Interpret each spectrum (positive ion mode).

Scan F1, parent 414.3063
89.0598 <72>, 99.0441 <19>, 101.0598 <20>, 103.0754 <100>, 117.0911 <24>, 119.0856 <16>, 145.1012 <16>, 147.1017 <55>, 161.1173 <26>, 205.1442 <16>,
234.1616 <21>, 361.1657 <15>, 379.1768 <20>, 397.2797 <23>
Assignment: Likely formula C19H40O8 ([M+NH4]+, ion C19H44NO8+). Likely class: Organooxygen compounds. Estimated probability 0.92. Eluted at 5.9 min.
Peak assignments: m/z 397.2797 C19H41O8+ (NH3 lost); m/z 205.1442 C10H21O4+; m/z 161.1173 C8H17O3+; m/z 147.1017 C7H15O3+; m/z 145.1012 C11H13+; m/z 119.0856 C9H11+; m/z 117.0911 C6H13O2+; m/z 103.0754 C5H11O2+; m/z 101.0598 C5H9O2+; m/z 99.0441 C5H7O2+; m/z 89.0598 C4H9O2+

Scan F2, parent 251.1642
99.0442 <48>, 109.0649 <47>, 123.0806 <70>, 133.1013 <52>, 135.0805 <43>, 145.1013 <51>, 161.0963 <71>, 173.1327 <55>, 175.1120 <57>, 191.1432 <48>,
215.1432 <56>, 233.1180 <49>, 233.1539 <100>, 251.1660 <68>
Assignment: [M+H]+ of C15H22O3. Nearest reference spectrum 6,7-bis(hydroxymethyl)-4,9a-dimethyl-2,7,8,9-tetrahydro-1H-benzo[7]annulen-3-one, CC1=C2C=C(CO)C(CO)CCC2(C)CCC1=O; the fit is partial, so an isomer is as likely. Class: Organic oxygen compounds / Organooxygen compounds. Eluted at 5.9 min.
Peak assignments: m/z 251.1660 precursor; m/z 233.1539 C15H21O2+ (H2O lost); m/z 215.1432 C15H19O+ (2 H2O lost); m/z 191.1432 C13H19O+ (C2H4O2 lost); m/z 175.1120 C12H15O+ (C3H8O2 lost); m/z 173.1327 C13H17+ (C2H6O3 lost); m/z 161.0963 C11H13O+ (C4H10O2 lost); m/z 145.1013 C11H13+; m/z 135.0805 C9H11O+; m/z 133.1013 C10H13+; m/z 109.0649 C7H9O+

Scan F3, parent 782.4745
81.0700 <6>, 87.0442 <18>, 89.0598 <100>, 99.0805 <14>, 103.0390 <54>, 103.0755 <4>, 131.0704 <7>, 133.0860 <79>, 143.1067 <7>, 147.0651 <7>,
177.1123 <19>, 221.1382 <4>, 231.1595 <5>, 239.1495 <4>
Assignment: Likely formula C34H68O18 ([M+NH4]+, ion C34H72NO18+). Estimated probability 0.96. Eluted at 6.1 min.
Peak assignments: m/z 239.1495 C10H23O6+; m/z 231.1595 C12H23O4+; m/z 221.1382 C10H21O5+; m/z 177.1123 C8H17O4+; m/z 147.0651 C6H11O4+; m/z 143.1067 C8H15O2+; m/z 133.0860 C6H13O3+; m/z 131.0704 C6H11O3+; m/z 103.0755 C5H11O2+; m/z 103.0390 C4H7O3+; m/z 99.0805 C6H11O+; m/z 89.0598 C4H9O2+; m/z 87.0442 C4H7O2+; m/z 81.0700 C6H9+

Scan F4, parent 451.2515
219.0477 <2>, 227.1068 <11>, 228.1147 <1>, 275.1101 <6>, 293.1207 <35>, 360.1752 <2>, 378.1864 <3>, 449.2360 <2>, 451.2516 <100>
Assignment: Formula only (level 4): C25H38O5S, [M+H]+. Eluted at 7.8 min.
Peak assignments: m/z 451.2516 precursor; m/z 293.1207 C16H21O3S+; m/z 275.1101 C16H19O2S+; m/z 227.1068 C15H15O2+; m/z 219.0477 C12H11O2S+

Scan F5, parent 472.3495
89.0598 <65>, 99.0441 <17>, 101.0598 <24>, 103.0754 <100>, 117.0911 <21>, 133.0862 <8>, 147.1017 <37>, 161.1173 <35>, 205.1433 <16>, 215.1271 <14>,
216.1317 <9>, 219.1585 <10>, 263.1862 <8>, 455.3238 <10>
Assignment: Likely formula C22H46O9 ([M+NH4]+, ion C22H50NO9+). Likely class: Organooxygen compounds. Estimated probability 0.95. Eluted at 6.6 min.
Peak assignments: m/z 219.1585 C11H23O4+; m/z 215.1271 C11H19O4+; m/z 205.1433 C10H21O4+; m/z 161.1173 C8H17O3+; m/z 147.1017 C7H15O3+; m/z 133.0862 C6H13O3+; m/z 117.0911 C6H13O2+; m/z 103.0754 C5H11O2+; m/z 101.0598 C5H9O2+; m/z 99.0441 C5H7O2+; m/z 89.0598 C4H9O2+

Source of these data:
Source given for the study: environmental samples
Mass spectrometer: Q Exactive
Study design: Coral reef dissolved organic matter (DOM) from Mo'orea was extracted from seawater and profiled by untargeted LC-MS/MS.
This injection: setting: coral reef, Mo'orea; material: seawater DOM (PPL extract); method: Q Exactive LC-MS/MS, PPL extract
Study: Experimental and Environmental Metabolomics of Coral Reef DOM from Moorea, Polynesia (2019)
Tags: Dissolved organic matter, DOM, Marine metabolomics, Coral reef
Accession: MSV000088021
